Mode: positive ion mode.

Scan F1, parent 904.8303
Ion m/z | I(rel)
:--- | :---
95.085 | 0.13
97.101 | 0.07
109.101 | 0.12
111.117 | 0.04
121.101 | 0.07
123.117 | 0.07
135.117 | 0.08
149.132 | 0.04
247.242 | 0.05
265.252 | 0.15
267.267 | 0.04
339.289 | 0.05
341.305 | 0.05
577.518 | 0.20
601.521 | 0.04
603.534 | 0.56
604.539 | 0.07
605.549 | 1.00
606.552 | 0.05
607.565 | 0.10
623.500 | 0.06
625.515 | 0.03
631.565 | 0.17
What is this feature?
Level 3: TG 54:2 | C57H106O6 | [M+NH4]+. Sum composition; the individual chains are not resolved. It comes off at 28.8 min.
Peak formulas, by exact mass: 95.085 C7H11+; 97.101 C7H13+; 109.101 C8H13+; 111.117 C8H15+; 121.101 C9H13+; 123.117 C9H15+; 135.117 C10H15+; 149.132 C11H17+; 247.242 C18H31+; 265.252 C18H33O+; 339.289 C21H39O3+; 341.305 C21H41O3+; 577.518 C37H69O4+; 603.534 C39H71O4+; 605.549 C39H73O4+; 607.565 C39H75O4+; 631.565 C41H75O4+

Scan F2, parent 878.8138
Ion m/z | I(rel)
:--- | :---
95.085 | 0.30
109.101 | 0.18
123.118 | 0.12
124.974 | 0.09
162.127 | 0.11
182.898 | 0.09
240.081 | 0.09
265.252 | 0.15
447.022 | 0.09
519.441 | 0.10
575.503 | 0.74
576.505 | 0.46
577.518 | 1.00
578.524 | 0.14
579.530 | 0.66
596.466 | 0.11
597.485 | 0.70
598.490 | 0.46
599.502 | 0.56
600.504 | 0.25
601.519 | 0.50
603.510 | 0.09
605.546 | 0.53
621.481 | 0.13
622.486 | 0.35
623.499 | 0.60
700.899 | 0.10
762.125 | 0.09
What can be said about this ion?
[M+NH4]+ of TG 52:1, C55H104O6 (rule-based lipid annotation). It comes off at 28.8 min.
Peak formulas, by exact mass: 95.085 C7H11+; 109.101 C8H13+; 162.127 C11H16N+; 265.252 C18H33O+; 577.518 C37H69O4+

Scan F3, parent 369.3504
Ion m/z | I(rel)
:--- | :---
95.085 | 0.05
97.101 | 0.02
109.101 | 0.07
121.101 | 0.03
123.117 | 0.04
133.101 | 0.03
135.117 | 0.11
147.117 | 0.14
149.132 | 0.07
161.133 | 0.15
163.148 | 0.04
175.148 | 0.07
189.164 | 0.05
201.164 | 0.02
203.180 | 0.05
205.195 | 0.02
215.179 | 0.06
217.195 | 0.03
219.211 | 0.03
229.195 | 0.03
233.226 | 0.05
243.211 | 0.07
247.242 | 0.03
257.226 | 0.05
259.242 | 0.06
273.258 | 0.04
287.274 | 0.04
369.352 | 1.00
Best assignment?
Composition C27H45+; not identified further. Class: Steroids and steroid derivatives. It comes off at 28.7 min.
Peak formulas, by exact mass: 95.085 C7H11+; 97.101 C7H13+; 109.101 C8H13+; 121.101 C9H13+; 123.117 C9H15+; 133.101 C10H13+; 135.117 C10H15+; 147.117 C11H15+; 149.132 C11H17+; 161.133 C12H17+; 163.148 C12H19+; 175.148 C13H19+ loss of C14H26; 189.164 C14H21+ loss of C13H24; 201.164 C15H21+ loss of C12H24; 203.180 C15H23+ loss of C12H22; 205.195 C15H25+ loss of C12H20; 215.179 C16H23+ loss of C11H22; 217.195 C16H25+ loss of C11H20; 219.211 C16H27+ loss of C11H18; 229.195 C17H25+ loss of C10H20; 233.226 C17H29+ loss of C10H16; 243.211 C18H27+ loss of C9H18; 247.242 C18H31+ loss of C9H14; 257.226 C19H29+ loss of C8H16; 259.242 C19H31+ loss of C8H14; 273.258 C20H33+ loss of C7H12; 287.274 C21H35+ loss of C6H10; 369.352 precursor

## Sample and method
Species: Homo sapiens
Preparation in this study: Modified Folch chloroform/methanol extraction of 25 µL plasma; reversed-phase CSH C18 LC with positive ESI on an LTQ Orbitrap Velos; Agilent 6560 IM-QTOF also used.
Extract: modified Folch chloroform/methanol
Method: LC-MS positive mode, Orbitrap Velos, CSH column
Material: plasma
Study: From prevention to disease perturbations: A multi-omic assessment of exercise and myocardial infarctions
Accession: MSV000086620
